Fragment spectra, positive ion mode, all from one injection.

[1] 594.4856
104.1073 100 C5H14NO+
594.4854 34 C32H69NO6P+ precursor
184.0732 18 C5H15NO4P+
86.0969 16 C5H12N+
124.9999 10 C2H6O4P+
60.0816 6 C3H10N+
105.1108 2
66.0547 2
92.0201 1
71.0737 1
71.0861 1
Ion formula C32H69NO6P+; adduct and structure open. Likely class: Glycerophospholipids. tR 11.9 min.

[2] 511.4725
71.0862 100 C5H11+
57.0707 67 C4H9+
85.1017 56 C6H13+
129.0549 47 C6H9O3+
111.0442 41 C6H7O2+
101.0603 33 C5H9O2+
311.2581 25 C19H35O3+
147.0650 19 C6H11O4+
469.3282 7
99.1173 7 C7H15+
470.3326 6
89.0602 5
232.2782 5
73.0290 5 C3H5O2+
Ion formula C32H63O4+; adduct and structure open. Likely class: Fatty Acyls. tR 11.8 min.

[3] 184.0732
184.0732 100 C5H15NO4P+ precursor
86.0970 50 C5H12N+ loss of H3PO4
124.9999 45 C2H6O4P+ loss of C3H9N
60.0816 9 C3H10N+ loss of C2H5O4P
84.0813 8 C5H10N+ loss of H5O4P
98.9846 5 H4O4P+ loss of C5H11N
142.1226 4
104.1072 2
58.0659 1
71.0735 1
105.0338 1
123.0918 1
119.0191 1
87.1001 1
Ion formula C5H15NO4P+; adduct and structure open. May be an in-source fragment. tR 11.8 min.

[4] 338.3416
338.3411 100 C22H44NO+ precursor
97.1015 40 C7H13+
69.0706 38 C5H9+
83.0861 34 C6H11+
95.0860 30 C7H11+
321.3163 25 C22H41O+ loss of NH3
81.0704 23 C6H9+
123.0243 22
57.0707 20 C4H9+
111.1171 12 C8H15+
71.0861 12 C5H11+
109.1016 9 C8H13+
67.0549 9 C5H7+
55.0550 8 C4H7+
Tentative: FA 22:1 amide (C22H43NO, [M+H]+). The chain is known only by its carbons and double bonds. (fatty acid amide). tR 11.8 min.

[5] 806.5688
184.0732 100 C5H15NO4P+
86.0970 20 C5H12N+
124.9999 10 C2H6O4P+
806.5682 9 C46H81NO8P+ precursor
60.0815 4
185.0766 2
104.1074 2
71.0736 1
[M+H]+ of PC 38:6, C46H80NO8P (rule-based lipid annotation). tR 12.1 min.

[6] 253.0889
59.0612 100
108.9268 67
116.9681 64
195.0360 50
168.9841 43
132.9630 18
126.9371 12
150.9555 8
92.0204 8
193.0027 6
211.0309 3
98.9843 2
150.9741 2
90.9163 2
No confident match or formula. tR 12.1 min.

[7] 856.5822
184.0733 100 C5H15NO4P+
86.0970 19 C5H12N+
125.0000 10 C2H6O4P+
856.5849 8 C50H83NO8P+ precursor
60.0815 4
185.0768 2
104.1074 1
PC 42:9, C50H82NO8P, [M+H]+; phosphatidylcholine by its class-specific fragments. tR 11.9 min.

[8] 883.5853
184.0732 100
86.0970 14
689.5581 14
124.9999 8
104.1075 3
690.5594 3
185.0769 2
No confident match or formula. tR 12.0 min.

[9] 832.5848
184.0733 100 C5H15NO4P+
86.0970 20 C5H12N+
125.0000 11 C2H6O4P+
832.5845 8 C48H83NO8P+ precursor
60.0816 4
185.0766 3
104.1071 2
71.0736 2
146.9814 1
[M+H]+ of PC 40:7, C48H82NO8P (rule-based lipid annotation). tR 12.1 min.

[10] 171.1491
171.1489 100 C9H19N2O+ precursor
89.0714 69 C3H9N2O+ loss of C6H10
72.0451 52 C3H6NO+ loss of C6H13N
83.0862 12 C6H11+ loss of C3H8N2O
111.0922 7 C6H11N2+ loss of C3H8O
70.0657 5 C4H8N+ loss of C5H11NO
112.1123 4 C7H14N+ loss of C2H5NO
148.9770 3
55.0549 3 C4H7+ loss of C5H12N2O
110.0964 1
109.1011 1
112.0953 1
58.0658 1
119.1484 1
Likely formula C9H18N2O ([M+H]+, ion C9H19N2O+). tR 11.8 min.
Possible structures for C9H18N2O [M+H]+ (probability): 3-Cyclohexyl-1,1-dimethylurea, CN(C)C(=O)NC1CCCCC1: 0.28 | something else: 0.72

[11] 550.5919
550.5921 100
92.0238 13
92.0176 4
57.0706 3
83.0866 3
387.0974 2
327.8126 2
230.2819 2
Unknown. tR 11.8 min.

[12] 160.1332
142.1225 100 C8H16NO+ loss of H2O
84.0814 99 C5H10N+ loss of C3H8O2
72.0451 27 C3H6NO+ loss of C5H12O
98.9847 25
92.0236 9
142.0974 7
58.0658 6 C3H8N+ loss of C5H10O2
143.0816 4
92.0174 3
72.0813 2
143.1261 2
99.0805 2
114.1027 2
114.0552 2
Ion formula C8H18NO2+; adduct and structure open. tR 12.1 min.

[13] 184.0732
184.0732 100 C5H15NO4P+ precursor
86.0969 51 C5H12N+ loss of H3PO4
124.9998 43 C2H6O4P+ loss of C3H9N
60.0816 9 C3H10N+ loss of C2H5O4P
98.9845 6 H4O4P+ loss of C5H11N
84.0813 6 C5H10N+ loss of H5O4P
92.0216 3
142.1224 2
104.1075 2 C5H14NO+ loss of HPO3
71.0735 2
119.0188 1
87.1003 1
58.0660 1
105.0338 1
Ion formula C5H15NO4P+; adduct and structure open. May be an in-source fragment. tR 12.1 min.

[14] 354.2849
103.0758 100 C5H11O2+
59.0499 20 C3H7O+
87.0445 12 C4H7O2+
175.1332 8 C9H19O3+ loss of C8H21NO3
354.2835 4 C17H40NO6+ precursor
119.0703 4
57.0706 3
101.0964 2
310.3476 2
163.1322 2
89.0605 2
325.1523 2
55.0550 1
104.0789 1
Likely formula C17H36O6 ([M+NH4]+, ion C17H40NO6+). Likely class: Organooxygen compounds. tR 11.9 min.
Possible structures for C17H36O6 [M+NH4]+ (probability): CCCCOCCOCCOCOCCOCCOCCCC: 0.42 | something else: 0.58

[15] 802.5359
184.0732 100
86.0970 43 C5H12N+
146.9816 39 C2H5NaO4P+
802.5281 30
619.4684 15 C32H69NaO7P+ loss of C12H9NO
124.9999 10
743.4619 9 C41H69NaO8P+ loss of C3H9N
95.0861 4 C7H11+
81.0704 4
91.0547 4
71.0737 4
67.0549 4
313.2743 3
60.0816 3
Ion formula C44H78NNaO8P+; adduct and structure open. Likely class: Glycerophospholipids. tR 11.9 min.

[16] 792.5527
184.0732 100 C5H15NO4P+
86.0970 19 C5H12N+
124.9999 10 C2H6O4P+
792.5539 8 C45H79NO8P+ precursor
60.0816 4
185.0765 3
71.0735 1
146.9814 1
104.1073 1
Ion formula C45H79NO8P+; adduct and structure open. Likely class: Glycerophospholipids. tR 11.8 min.

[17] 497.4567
57.0707 100 C4H9+
71.0862 95 C5H11+
85.1017 64 C6H13+
111.0444 49 C6H7O2+
101.0601 47 C5H9O2+
129.0547 37 C6H9O3+
147.0650 25 C6H11O4+
311.2586 18 C19H35O3+ loss of C12H26O
297.2427 10 C18H33O3+
92.0225 10
73.0291 10 C3H5O2+
55.0550 9 C4H7+
99.1174 9 C7H15+
104.1072 8
Ion formula C31H61O4+; adduct and structure open. Likely class: Fatty Acyls. tR 11.8 min.

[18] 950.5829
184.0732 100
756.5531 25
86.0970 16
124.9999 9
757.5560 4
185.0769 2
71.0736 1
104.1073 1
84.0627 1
Not annotated. tR 12.0 min.

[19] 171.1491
171.1490 100 C9H19N2O+ precursor
89.0715 61 C3H9N2O+ loss of C6H10
72.0451 50 C3H6NO+ loss of C6H13N
83.0861 14 C6H11+ loss of C3H8N2O
111.0920 7 C6H11N2+ loss of C3H8O
70.0658 5 C4H8N+ loss of C5H11NO
55.0549 4 C4H7+ loss of C5H12N2O
112.1125 3 C7H14N+ loss of C2H5NO
92.0234 2
148.9772 1
110.0965 1
92.0184 1
58.0658 1
76.0822 1
Likely formula C9H18N2O ([M+H]+, ion C9H19N2O+). tR 12.0 min.
Possible structures for C9H18N2O [M+H]+ (probability): 3-Cyclohexyl-1,1-dimethylurea, CN(C)C(=O)NC1CCCCC1: 0.28 | something else: 0.72

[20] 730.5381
184.0733 100 C5H15NO4P+
86.0970 16 C5H12N+
730.5377 11 C40H77NO8P+ precursor
124.9999 9 C2H6O4P+
185.0770 3
60.0816 3
92.0215 2
104.1071 1
Fragments are those of a phosphatidylcholine. Mass fits PC 32:2, C40H76NO8P, as [M+H]+. tR 12.1 min.

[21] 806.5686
184.0731 100 C5H15NO4P+
86.0969 20 C5H12N+
124.9999 11 C2H6O4P+
806.5686 9 C46H81NO8P+ precursor
60.0816 4
185.0767 2
104.1072 1
71.0735 1
phosphatidylcholine; PC 38:6; C46H80NO8P; [M+H]+. tR 11.9 min.

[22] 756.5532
184.0732 100 C5H15NO4P+
86.0970 18 C5H12N+
756.5538 11 C42H79NO8P+ precursor
124.9999 9 C2H6O4P+
60.0816 4
185.0768 2
104.1072 1
71.0736 1
phosphatidylcholine; PC 34:3; C42H78NO8P; [M+H]+. tR 11.9 min.

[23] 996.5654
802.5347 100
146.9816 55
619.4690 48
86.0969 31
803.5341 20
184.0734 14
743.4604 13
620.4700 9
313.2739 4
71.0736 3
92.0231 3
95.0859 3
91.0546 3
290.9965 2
No annotation. tR 12.1 min.

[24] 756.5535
184.0732 100 C5H15NO4P+
86.0970 17 C5H12N+
756.5529 11 C42H79NO8P+ precursor
124.9999 9 C2H6O4P+
60.0816 4
185.0767 2
104.1074 1
71.0738 1
Fragments are those of a phosphatidylcholine. Mass fits PC 34:3, C42H78NO8P, as [M+H]+. Possibly an in-source product of scan 18. tR 12.0 min.

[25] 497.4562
57.0706 100 C4H9+
71.0862 94 C5H11+
85.1018 73 C6H13+
101.0601 53 C5H9O2+
111.0441 50 C6H7O2+
129.0545 48 C6H9O3+
184.0735 27
147.0647 21 C6H11O4+
297.2415 19
311.2587 12 C19H35O3+ loss of C12H26O
125.0961 8 C8H13O+
97.1017 8 C7H13+
107.0861 7 C8H11+
89.0598 7
Ion formula C31H61O4+; adduct and structure open. Likely class: Fatty Acyls. tR 12.0 min.

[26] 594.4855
104.1073 100 C5H14NO+
594.4856 38 C32H69NO6P+ precursor
86.0970 19 C5H12N+
184.0733 18 C5H15NO4P+
124.9999 11 C2H6O4P+
60.0815 5 C3H10N+
105.1108 3
92.0244 2
66.0546 2
71.0861 2
Ion formula C32H69NO6P+; adduct and structure open. Likely class: Glycerophospholipids. tR 12.1 min.

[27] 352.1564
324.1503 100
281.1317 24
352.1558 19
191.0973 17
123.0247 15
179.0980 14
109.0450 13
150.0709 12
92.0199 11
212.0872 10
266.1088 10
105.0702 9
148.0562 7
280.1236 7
Unknown. tR 11.9 min.

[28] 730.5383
184.0732 100 C5H15NO4P+
86.0970 18 C5H12N+
730.5380 11 C40H77NO8P+ precursor
124.9999 10 C2H6O4P+
60.0816 3
185.0768 2
104.1073 1
Fragments are those of a phosphatidylcholine. Mass fits PC 32:2, C40H76NO8P, as [M+H]+. tR 11.8 min.

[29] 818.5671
184.0733 100 C5H15NO4P+
86.0970 21 C5H12N+
124.9999 11 C2H6O4P+
818.5699 9 C47H81NO8P+ precursor
60.0816 3
185.0768 3
71.0735 2
92.0214 2
104.1074 1
Ion formula C47H81NO8P+; adduct and structure open. Likely class: Glycerophospholipids. tR 11.8 min.

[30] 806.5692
184.0732 100 C5H15NO4P+
86.0970 19 C5H12N+
124.9998 10 C2H6O4P+
806.5681 9 C46H81NO8P+ precursor
60.0816 4 C3H10N+
185.0767 2
71.0736 2
104.1073 1
Lipid: PC 38:6 (C46H80NO8P, [M+H]+). tR 11.8 min.

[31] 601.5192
601.5190 100 C39H69O4+ precursor
81.0705 47 C6H9+
67.0550 40 C5H7+
95.0860 38 C7H11+
69.0707 30 C5H9+
93.0704 20 C7H9+
83.0862 19 C6H11+
109.1016 18 C8H13+
79.0549 13 C6H7+
107.0858 11 C8H11+
121.1010 10 C9H13+
123.1172 10 C9H15+
92.0239 10
97.1019 9 C7H13+
Likely formula C39H70O5 ([M+H-H2O]+, ion C39H69O4+). Likely class: Glycerolipids. tR 11.7 min.

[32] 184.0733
184.0732 100 C5H15NO4P+ precursor
86.0970 49 C5H12N+ loss of H3PO4
124.9999 44 C2H6O4P+ loss of C3H9N
60.0816 9 C3H10N+ loss of C2H5O4P
98.9844 4 H4O4P+ loss of C5H11N
84.0814 4 C5H10N+ loss of H5O4P
142.1228 2
104.1073 1
71.0734 1
87.1001 1
58.0659 1
165.1384 1
Ion formula C5H15NO4P+; adduct and structure open. May be an in-source fragment. tR 11.9 min.

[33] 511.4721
71.0862 100 C5H11+
57.0707 80 C4H9+
85.1018 74 C6H13+
129.0546 57 C6H9O3+
111.0441 40 C6H7O2+
101.0603 39 C5H9O2+
311.2579 31
147.0652 23 C6H11O4+
469.3269 22
470.3305 19
89.0602 18
73.0291 10 C3H5O2+
99.1173 9 C7H15+
133.0858 6
Ion formula C32H63O4+; adduct and structure open. Likely class: Fatty Acyls. tR 12.1 min.

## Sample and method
Source: Homo sapiens
Acquired on: Q-Exactive MS
Study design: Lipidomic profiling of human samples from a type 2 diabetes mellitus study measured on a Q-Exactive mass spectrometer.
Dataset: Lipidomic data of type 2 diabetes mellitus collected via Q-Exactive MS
Tags: metabolomics
